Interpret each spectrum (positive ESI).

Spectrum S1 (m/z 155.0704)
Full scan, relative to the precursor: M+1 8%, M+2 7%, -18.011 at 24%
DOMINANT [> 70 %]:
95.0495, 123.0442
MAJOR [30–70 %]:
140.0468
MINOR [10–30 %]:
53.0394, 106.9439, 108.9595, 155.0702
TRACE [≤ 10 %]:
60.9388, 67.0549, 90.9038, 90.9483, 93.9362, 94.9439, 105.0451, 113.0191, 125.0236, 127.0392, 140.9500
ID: The ion is C8H11O3+. May be an in-source fragment. It comes off at 169 s. CE 40.
Fragment ions: 155.0702 = C8H11O3+ (precursor) | 140.0468 = C7H8O3+• | 127.0392 = C6H7O3+ (C2H4 lost) | 125.0236 = C6H5O3+ (C2H6 lost) | 123.0442 = C7H7O2+ (CH4O lost) | 95.0495 = C6H7O+ (C2H4O2 lost) | 67.0549 = C5H7+ (C3H4O3 lost) | 53.0394 = C4H5+

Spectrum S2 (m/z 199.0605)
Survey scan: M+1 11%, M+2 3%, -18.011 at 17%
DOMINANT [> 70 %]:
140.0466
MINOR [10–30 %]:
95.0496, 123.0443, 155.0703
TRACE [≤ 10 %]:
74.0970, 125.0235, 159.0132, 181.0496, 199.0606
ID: [M+H]+, C9H10O5, COc1cc(C(=O)O)cc(OC)c1O, Syringic acid [level 2]. It comes off at 171 s. CE 40.
Fragment ions: 199.0606 = C9H11O5+ (precursor) | 181.0496 = C9H9O4+ (H2O lost) | 155.0703 = C8H11O3+ (CO2 lost) | 140.0466 = C7H8O3+• | 125.0235 = C6H5O3+ (C3H6O2 lost) | 123.0443 = C7H7O2+ (C2H4O3 lost) | 95.0496 = C6H7O+

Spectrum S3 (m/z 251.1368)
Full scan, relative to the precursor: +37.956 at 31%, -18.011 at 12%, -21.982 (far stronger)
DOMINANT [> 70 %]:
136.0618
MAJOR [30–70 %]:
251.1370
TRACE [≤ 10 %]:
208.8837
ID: The ion is C11H20N2NaO3+. This ion alone may not settle the call. It comes off at 175 s. CE 40.

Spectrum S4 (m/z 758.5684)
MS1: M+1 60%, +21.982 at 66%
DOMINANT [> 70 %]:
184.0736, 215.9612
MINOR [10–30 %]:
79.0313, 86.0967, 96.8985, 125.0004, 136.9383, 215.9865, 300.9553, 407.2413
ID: Fragments are those of a phosphatidylcholine. Mass fits PC 34:2, C42H80NO8P, as [M+H]+. Only the total of carbons and double bonds is known. It comes off at 178 s. CE 40.
Fragment ions: 184.0736 = C5H15NO4P+ | 125.0004 = C2H6O4P+ | 86.0967 = C5H12N+

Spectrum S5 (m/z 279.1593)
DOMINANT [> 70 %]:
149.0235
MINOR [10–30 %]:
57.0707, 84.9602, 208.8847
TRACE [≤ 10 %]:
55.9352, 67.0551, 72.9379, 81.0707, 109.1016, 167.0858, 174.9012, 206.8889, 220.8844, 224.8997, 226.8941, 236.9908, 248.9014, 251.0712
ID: The ion is C16H23O4+. It comes off at 178 s. CE 40.
Fragment ions: 167.0858 = C13H11+ | 149.0235 = C8H5O3+ | 109.1016 = C8H13+ | 81.0707 = C6H9+ | 67.0551 = C5H7+ | 57.0707 = C4H9+
Ranked candidates for C16H22O4 [M+H]+: Dibutyl phthalate, CCCCOC(=O)c1ccccc1C(=O)OCCCC: 0.35 | Diisobutyl phthalate, CC(C)COC(=O)c1ccccc1C(=O)OCC(C)C: 0.05 | none of these: 0.60

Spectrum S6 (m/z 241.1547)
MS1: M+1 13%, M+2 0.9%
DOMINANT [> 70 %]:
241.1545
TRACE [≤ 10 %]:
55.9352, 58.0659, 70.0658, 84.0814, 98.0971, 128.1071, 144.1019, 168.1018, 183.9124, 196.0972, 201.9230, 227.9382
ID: The ion is C12H21N2O3+. It comes off at 179 s. CE 40.
Fragment ions: 241.1545 = C12H21N2O3+ (precursor) | 196.0972 = C10H14NO3+ (C2H7N lost) | 168.1018 = C9H14NO2+ (C3H7NO lost) | 144.1019 = C7H14NO2+ (C5H7NO lost) | 128.1071 = C7H14NO+ | 98.0971 = C6H12N+ | 84.0814 = C5H10N+ | 70.0658 = C4H8N+ | 58.0659 = C3H8N+
Ranked candidates: N,N-dimethyl-prolyl-proline, C[N+]1(C)CCCC1C(=O)N1CCCC1C(=O)O as [M]+: 0.30 | CN(C)CCC=CC(=O)N1CCCC1C(=O)O as [M+H]+ (in silico): 0.03 | none of these: 0.67

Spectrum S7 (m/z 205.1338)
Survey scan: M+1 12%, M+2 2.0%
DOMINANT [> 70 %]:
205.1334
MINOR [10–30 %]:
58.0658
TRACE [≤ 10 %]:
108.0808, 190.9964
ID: Ion C12H17N2O+, likely [M+H]+ of C12H16N2O; structure open. It comes off at 179 s. CE 40.
Fragment ions: 205.1334 = C12H17N2O+ (precursor) | 108.0808 = C7H10N+ (C5H7NO lost) | 58.0658 = C3H8N+
Ranked candidates for C12H16N2O [M+H]+: N-Methylcytisine, CN1CC2CC(C1)c1cccc(=O)n1C2: 0.49 | none of these: 0.51

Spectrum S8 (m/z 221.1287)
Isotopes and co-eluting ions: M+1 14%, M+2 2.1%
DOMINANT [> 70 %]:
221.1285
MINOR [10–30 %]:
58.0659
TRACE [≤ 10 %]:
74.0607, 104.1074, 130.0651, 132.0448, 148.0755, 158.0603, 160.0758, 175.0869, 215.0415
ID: Ion C12H17N2O2+, likely [M+H]+ of C12H16N2O2; structure open. It comes off at 179 s. CE 40.
Fragment ions: 221.1285 = C12H17N2O2+ (precursor) | 175.0869 = C10H11N2O+ (C2H6O lost) | 160.0758 = C10H10NO+ (C2H7NO lost) | 158.0603 = C10H8NO+ (C2H9NO lost) | 148.0755 = C9H10NO+ (C3H7NO lost) | 132.0448 = C8H6NO+ (C4H11NO lost) | 130.0651 = C9H8N+ (C3H9NO2 lost) | 74.0607 = C3H8NO+ | 58.0659 = C3H8N+
Ranked candidates for C12H16N2O2 [M+H]+: O=c1cccc2n1CC1CC2CN(CO)C1: 0.46 | C[N+]1([O-])CC2CC(C1)c1cccc(=O)n1C2: 0.03 | none of these: 0.51

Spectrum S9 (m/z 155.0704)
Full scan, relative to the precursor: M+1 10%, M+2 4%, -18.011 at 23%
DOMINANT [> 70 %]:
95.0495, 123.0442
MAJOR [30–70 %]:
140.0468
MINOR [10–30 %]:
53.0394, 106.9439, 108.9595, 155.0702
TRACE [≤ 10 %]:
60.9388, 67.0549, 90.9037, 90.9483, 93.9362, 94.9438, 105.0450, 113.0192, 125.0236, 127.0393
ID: The ion is C8H11O3+. May be an in-source fragment. It comes off at 180 s. CE 40.
Fragment ions: 155.0702 = C8H11O3+ (precursor) | 140.0468 = C7H8O3+• | 127.0393 = C6H7O3+ (C2H4 lost) | 125.0236 = C6H5O3+ (C2H6 lost) | 123.0442 = C7H7O2+ (CH4O lost) | 95.0495 = C6H7O+ (C2H4O2 lost) | 67.0549 = C5H7+ (C3H4O3 lost) | 53.0394 = C4H5+

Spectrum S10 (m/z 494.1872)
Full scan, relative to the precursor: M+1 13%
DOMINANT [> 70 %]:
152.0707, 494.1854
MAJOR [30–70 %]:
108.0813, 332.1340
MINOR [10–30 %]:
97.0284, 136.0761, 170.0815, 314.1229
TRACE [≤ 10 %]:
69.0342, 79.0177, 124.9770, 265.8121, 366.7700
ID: The ion is C20H32NO13+. It comes off at 180 s. CE 40.
Fragment ions: 494.1854 = C20H32NO13+ (precursor) | 332.1340 = C14H22NO8+ | 314.1229 = C14H20NO7+ | 170.0815 = C8H12NO3+ | 152.0707 = C8H10NO2+ | 136.0761 = C8H10NO+ | 108.0813 = C7H10N+ | 97.0284 = C5H5O2+ | 79.0177 = C5H3O+ | 69.0342 = C4H5O+

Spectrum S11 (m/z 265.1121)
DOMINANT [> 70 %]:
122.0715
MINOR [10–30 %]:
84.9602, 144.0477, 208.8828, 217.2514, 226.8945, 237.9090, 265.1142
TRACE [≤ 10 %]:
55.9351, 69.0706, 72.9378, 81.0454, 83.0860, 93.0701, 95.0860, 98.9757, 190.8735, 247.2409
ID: The ion is C12H17N4OS+. It comes off at 181 s. CE 40.
Fragment ions: 265.1142 = C12H17N4OS+ (precursor) | 144.0477 = C6H10NOS+ | 122.0715 = C6H8N3+ | 95.0860 = C7H11+ | 93.0701 = C7H9+ | 83.0860 = C6H11+ | 81.0454 = C4H5N2+ | 69.0706 = C5H9+

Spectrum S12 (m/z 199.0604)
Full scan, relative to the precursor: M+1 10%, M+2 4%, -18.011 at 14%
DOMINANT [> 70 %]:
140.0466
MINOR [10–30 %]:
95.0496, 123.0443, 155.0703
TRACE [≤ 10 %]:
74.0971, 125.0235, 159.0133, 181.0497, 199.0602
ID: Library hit: Syringic acid; C9H10O5; [M+H]+; COc1cc(C(=O)O)cc(OC)c1O. It comes off at 182 s. CE 40.
Fragment ions: 199.0602 = C9H11O5+ (precursor) | 181.0497 = C9H9O4+ (H2O lost) | 155.0703 = C8H11O3+ (CO2 lost) | 140.0466 = C7H8O3+• | 125.0235 = C6H5O3+ (C3H6O2 lost) | 123.0443 = C7H7O2+ (C2H4O3 lost) | 95.0496 = C6H7O+

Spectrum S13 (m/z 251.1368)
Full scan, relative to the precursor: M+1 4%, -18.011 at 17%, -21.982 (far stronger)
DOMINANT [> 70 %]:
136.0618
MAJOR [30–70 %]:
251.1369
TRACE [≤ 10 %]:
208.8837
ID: The ion is C11H20N2NaO3+. This ion alone may not settle the call. It comes off at 185 s. CE 40.

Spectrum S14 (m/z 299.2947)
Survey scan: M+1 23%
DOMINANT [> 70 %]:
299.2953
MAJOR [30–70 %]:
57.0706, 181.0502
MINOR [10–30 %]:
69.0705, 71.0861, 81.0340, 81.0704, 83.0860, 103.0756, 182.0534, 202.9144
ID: Ion C19H39O2+, likely [M+H]+ of C19H38O2; structure open. It comes off at 185 s. CE 40.
Fragment ions: 299.2953 = C19H39O2+ (precursor) | 103.0756 = C5H11O2+ | 83.0860 = C6H11+ | 81.0704 = C6H9+ | 71.0861 = C5H11+ | 69.0705 = C5H9+ | 57.0706 = C4H9+
Ranked candidates for C19H38O2 [M+H]+: Methyl stearate, CCCCCCCCCCCCCCCCCC(=O)OC: 0.11 | FA 19:0, CCCCCCCCCCCCCCCCCCC(=O)O: 0.08 | Isopropyl palmitate, CCCCCCCCCCCCCCCC(=O)OC(C)C: 0.04 | pristanate, CC(C)CCCC(C)CCCC(C)CCCC(C)C(=O)O: 0.04 | none of these: 0.73

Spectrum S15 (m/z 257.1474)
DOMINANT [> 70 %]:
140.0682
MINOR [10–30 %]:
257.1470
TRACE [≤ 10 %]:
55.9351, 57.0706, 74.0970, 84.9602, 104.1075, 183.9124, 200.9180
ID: The ion is C10H22N2NaO4+. It comes off at 188 s. CE 40.
Fragment ions: 257.1470 = C10H22N2NaO4+ (precursor) | 140.0682 = C5H11NNaO2+ | 104.1075 = C5H14NO+ | 74.0970 = C4H12N+ | 57.0706 = C4H9+

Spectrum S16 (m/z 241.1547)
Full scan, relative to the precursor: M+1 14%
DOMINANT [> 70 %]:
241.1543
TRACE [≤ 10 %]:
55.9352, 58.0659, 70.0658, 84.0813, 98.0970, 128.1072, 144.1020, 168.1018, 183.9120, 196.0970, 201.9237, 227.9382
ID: The ion is C12H21N2O3+. Likely class: Carboxylic acids and derivatives. It comes off at 189 s. CE 40.
Fragment ions: 241.1543 = C12H21N2O3+ (precursor) | 196.0970 = C10H14NO3+ (C2H7N lost) | 168.1018 = C9H14NO2+ (C3H7NO lost) | 144.1020 = C7H14NO2+ (C5H7NO lost) | 128.1072 = C7H14NO+ | 98.0970 = C6H12N+ | 84.0813 = C5H10N+ | 70.0658 = C4H8N+ | 58.0659 = C3H8N+
Ranked candidates: N,N-dimethyl-prolyl-proline, C[N+]1(C)CCCC1C(=O)N1CCCC1C(=O)O as [M]+: 0.30 | CN(C)CCC=CC(=O)N1CCCC1C(=O)O as [M+H]+ (in silico): 0.03 | none of these: 0.67

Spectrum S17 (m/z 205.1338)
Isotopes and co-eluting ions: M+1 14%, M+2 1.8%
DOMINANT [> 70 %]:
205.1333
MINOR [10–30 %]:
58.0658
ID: Ion C12H17N2O+, likely [M+H]+ of C12H16N2O; structure open. It comes off at 189 s. CE 40.
Fragment ions: 205.1333 = C12H17N2O+ (precursor) | 58.0658 = C3H8N+
Ranked candidates for C12H16N2O [M+H]+: N-Methylcytisine, CN1CC2CC(C1)c1cccc(=O)n1C2: 0.49 | none of these: 0.51

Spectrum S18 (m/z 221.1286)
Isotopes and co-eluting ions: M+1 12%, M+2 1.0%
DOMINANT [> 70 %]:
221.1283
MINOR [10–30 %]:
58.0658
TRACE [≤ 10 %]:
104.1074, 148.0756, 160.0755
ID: Ion C12H17N2O2+, likely [M+H]+ of C12H16N2O2; structure open. It comes off at 190 s. CE 40.
Fragment ions: 221.1283 = C12H17N2O2+ (precursor) | 160.0755 = C10H10NO+ (C2H7NO lost) | 148.0756 = C9H10NO+ (C3H7NO lost) | 58.0658 = C3H8N+
Ranked candidates for C12H16N2O2 [M+H]+: O=c1cccc2n1CC1CC2CN(CO)C1: 0.46 | C[N+]1([O-])CC2CC(C1)c1cccc(=O)n1C2: 0.03 | none of these: 0.51

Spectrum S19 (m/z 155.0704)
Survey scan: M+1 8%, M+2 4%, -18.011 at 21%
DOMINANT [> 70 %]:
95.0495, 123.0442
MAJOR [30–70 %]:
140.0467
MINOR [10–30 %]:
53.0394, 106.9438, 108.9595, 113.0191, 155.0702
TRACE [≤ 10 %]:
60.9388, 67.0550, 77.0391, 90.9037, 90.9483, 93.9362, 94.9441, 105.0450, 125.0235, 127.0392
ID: The ion is C8H11O3+. May be an in-source fragment. It comes off at 190 s. CE 40.
Fragment ions: 155.0702 = C8H11O3+ (precursor) | 140.0467 = C7H8O3+• | 127.0392 = C6H7O3+ (C2H4 lost) | 125.0235 = C6H5O3+ (C2H6 lost) | 123.0442 = C7H7O2+ (CH4O lost) | 95.0495 = C6H7O+ (C2H4O2 lost) | 77.0391 = C6H5+ (C2H6O3 lost) | 67.0550 = C5H7+ (C3H4O3 lost) | 53.0394 = C4H5+

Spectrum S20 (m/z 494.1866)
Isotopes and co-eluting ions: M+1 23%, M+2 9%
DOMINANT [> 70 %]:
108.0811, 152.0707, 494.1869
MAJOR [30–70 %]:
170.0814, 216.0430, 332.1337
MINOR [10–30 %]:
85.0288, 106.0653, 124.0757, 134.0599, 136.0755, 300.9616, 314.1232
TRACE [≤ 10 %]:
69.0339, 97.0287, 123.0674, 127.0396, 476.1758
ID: The ion is C20H32NO13+. It comes off at 191 s. CE 40.
Fragment ions: 494.1869 = C20H32NO13+ (precursor) | 476.1758 = C20H30NO12+ (H2O lost) | 332.1337 = C14H22NO8+ | 314.1232 = C14H20NO7+ | 216.0430 = C12H8O4+• | 170.0814 = C8H12NO3+ | 152.0707 = C8H10NO2+ | 136.0755 = C8H10NO+ | 134.0599 = C8H8NO+ | 127.0396 = C6H7O3+ | 124.0757 = C7H10NO+ | 108.0811 = C7H10N+ | 106.0653 = C7H8N+ | 97.0287 = C5H5O2+ | 85.0288 = C4H5O2+ | 69.0339 = C4H5O+

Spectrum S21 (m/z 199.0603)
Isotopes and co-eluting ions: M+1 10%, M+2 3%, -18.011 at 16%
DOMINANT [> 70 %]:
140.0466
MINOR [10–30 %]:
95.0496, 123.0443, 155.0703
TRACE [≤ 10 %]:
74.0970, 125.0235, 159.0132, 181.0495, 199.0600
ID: Putatively Syringic acid (C9H10O5, [M+H]+): COc1cc(C(=O)O)cc(OC)c1O. It comes off at 192 s. CE 40.
Fragment ions: 199.0600 = C9H11O5+ (precursor) | 181.0495 = C9H9O4+ (H2O lost) | 155.0703 = C8H11O3+ (CO2 lost) | 140.0466 = C7H8O3+• | 125.0235 = C6H5O3+ (C3H6O2 lost) | 123.0443 = C7H7O2+ (C2H4O3 lost) | 95.0496 = C6H7O+

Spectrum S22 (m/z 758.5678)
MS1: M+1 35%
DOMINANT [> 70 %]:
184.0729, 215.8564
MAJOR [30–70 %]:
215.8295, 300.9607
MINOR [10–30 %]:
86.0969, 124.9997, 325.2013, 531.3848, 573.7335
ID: Lipid: PC 34:2 (C42H80NO8P, [M+H]+). It comes off at 192 s. CE 40.
Fragment ions: 531.3848 = C29H56O6P+ | 325.2013 = C18H29O5+ | 184.0729 = C5H15NO4P+ | 124.9997 = C2H6O4P+ | 86.0969 = C5H12N+

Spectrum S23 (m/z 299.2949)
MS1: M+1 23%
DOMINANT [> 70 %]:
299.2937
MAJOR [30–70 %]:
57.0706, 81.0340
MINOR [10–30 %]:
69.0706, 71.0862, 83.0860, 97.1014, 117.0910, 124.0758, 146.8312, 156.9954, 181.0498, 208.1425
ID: The ion is C19H39O2+. It comes off at 197 s. CE 40.
Fragment ions: 299.2937 = C19H39O2+ (precursor) | 117.0910 = C6H13O2+ | 97.1014 = C7H13+ | 83.0860 = C6H11+ | 71.0862 = C5H11+ | 69.0706 = C5H9+ | 57.0706 = C4H9+
Ranked candidates for C19H38O2 [M+H]+: Methyl stearate, CCCCCCCCCCCCCCCCCC(=O)OC: 0.36 | Isopropyl palmitate, CCCCCCCCCCCCCCCC(=O)OC(C)C: 0.07 | pristanate, CC(C)CCCC(C)CCCC(C)CCCC(C)C(=O)O: 0.07 | none of these: 0.50

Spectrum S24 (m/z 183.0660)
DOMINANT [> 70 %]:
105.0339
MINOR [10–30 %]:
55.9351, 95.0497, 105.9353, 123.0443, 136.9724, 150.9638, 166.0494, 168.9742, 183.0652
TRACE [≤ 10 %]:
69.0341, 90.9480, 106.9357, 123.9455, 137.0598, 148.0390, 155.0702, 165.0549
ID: The ion is C9H11O4+. It comes off at 198 s. CE 40.
Fragment ions: 183.0652 = C9H11O4+ (precursor) | 165.0549 = C9H9O3+ (H2O lost) | 155.0702 = C8H11O3+ (CO lost) | 137.0598 = C8H9O2+ (CH2O2 lost) | 123.0443 = C7H7O2+ (C2H4O2 lost) | 105.0339 = C7H5O+ (C2H6O3 lost) | 95.0497 = C6H7O+ (C3H4O3 lost) | 69.0341 = C4H5O+

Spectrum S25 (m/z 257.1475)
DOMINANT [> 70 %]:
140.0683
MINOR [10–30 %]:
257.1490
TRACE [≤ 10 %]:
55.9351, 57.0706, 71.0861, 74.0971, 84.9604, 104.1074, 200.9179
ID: The ion is C10H22N2NaO4+. It comes off at 198 s. CE 40.
Fragment ions: 257.1490 = C10H22N2NaO4+ (precursor) | 140.0683 = C5H11NNaO2+ | 104.1074 = C5H14NO+ | 74.0971 = C4H12N+ | 71.0861 = C5H11+ | 57.0706 = C4H9+

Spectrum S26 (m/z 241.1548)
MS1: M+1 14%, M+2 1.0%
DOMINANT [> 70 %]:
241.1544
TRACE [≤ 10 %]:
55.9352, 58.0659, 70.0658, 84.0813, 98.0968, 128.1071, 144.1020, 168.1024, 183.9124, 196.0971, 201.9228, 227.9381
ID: The ion is C12H21N2O3+. It comes off at 199 s. CE 40.
Fragment ions: 241.1544 = C12H21N2O3+ (precursor) | 196.0971 = C10H14NO3+ (C2H7N lost) | 168.1024 = C9H14NO2+ (C3H7NO lost) | 144.1020 = C7H14NO2+ (C5H7NO lost) | 128.1071 = C7H14NO+ | 98.0968 = C6H12N+ | 84.0813 = C5H10N+ | 70.0658 = C4H8N+ | 58.0659 = C3H8N+
Ranked candidates: N,N-dimethyl-prolyl-proline, C[N+]1(C)CCCC1C(=O)N1CCCC1C(=O)O as [M]+: 0.30 | CN(C)CCC=CC(=O)N1CCCC1C(=O)O as [M+H]+ (in silico): 0.03 | none of these: 0.67

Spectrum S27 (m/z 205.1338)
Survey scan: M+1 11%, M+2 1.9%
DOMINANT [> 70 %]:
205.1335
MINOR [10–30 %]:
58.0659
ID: Ion C12H17N2O+, likely [M+H]+ of C12H16N2O; structure open. It comes off at 200 s. CE 40.
Fragment ions: 205.1335 = C12H17N2O+ (precursor) | 58.0659 = C3H8N+
Ranked candidates for C12H16N2O [M+H]+: N-Methylcytisine, CN1CC2CC(C1)c1cccc(=O)n1C2: 0.49 | none of these: 0.51

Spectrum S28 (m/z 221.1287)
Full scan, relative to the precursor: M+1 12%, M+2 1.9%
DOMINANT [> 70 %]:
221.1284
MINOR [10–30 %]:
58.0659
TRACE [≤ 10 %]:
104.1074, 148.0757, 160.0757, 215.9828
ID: Ion C12H17N2O2+, likely [M+H]+ of C12H16N2O2; structure open. It comes off at 200 s. CE 40.
Fragment ions: 221.1284 = C12H17N2O2+ (precursor) | 160.0757 = C10H10NO+ (C2H7NO lost) | 148.0757 = C9H10NO+ (C3H7NO lost) | 58.0659 = C3H8N+
Ranked candidates for C12H16N2O2 [M+H]+: O=c1cccc2n1CC1CC2CN(CO)C1: 0.46 | C[N+]1([O-])CC2CC(C1)c1cccc(=O)n1C2: 0.03 | none of these: 0.51

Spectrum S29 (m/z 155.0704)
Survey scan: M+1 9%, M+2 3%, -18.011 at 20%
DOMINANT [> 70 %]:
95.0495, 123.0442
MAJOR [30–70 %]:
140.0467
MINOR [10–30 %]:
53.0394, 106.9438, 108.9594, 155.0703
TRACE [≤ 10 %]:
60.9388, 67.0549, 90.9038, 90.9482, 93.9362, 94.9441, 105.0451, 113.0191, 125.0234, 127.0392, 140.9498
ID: The ion is C8H11O3+. May be an in-source fragment. It comes off at 201 s. CE 40.
Fragment ions: 155.0703 = C8H11O3+ (precursor) | 140.0467 = C7H8O3+• | 127.0392 = C6H7O3+ (C2H4 lost) | 125.0234 = C6H5O3+ (C2H6 lost) | 123.0442 = C7H7O2+ (CH4O lost) | 95.0495 = C6H7O+ (C2H4O2 lost) | 67.0549 = C5H7+ (C3H4O3 lost) | 53.0394 = C4H5+

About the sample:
Organism: Triticum aestivum
MS platform: Thermo Q Exactive HF-X Orbitrap
Method: positive polarity, C18
Extract: 80% methanol
Material: grain
Strain: Zhengmai 7698
Sample: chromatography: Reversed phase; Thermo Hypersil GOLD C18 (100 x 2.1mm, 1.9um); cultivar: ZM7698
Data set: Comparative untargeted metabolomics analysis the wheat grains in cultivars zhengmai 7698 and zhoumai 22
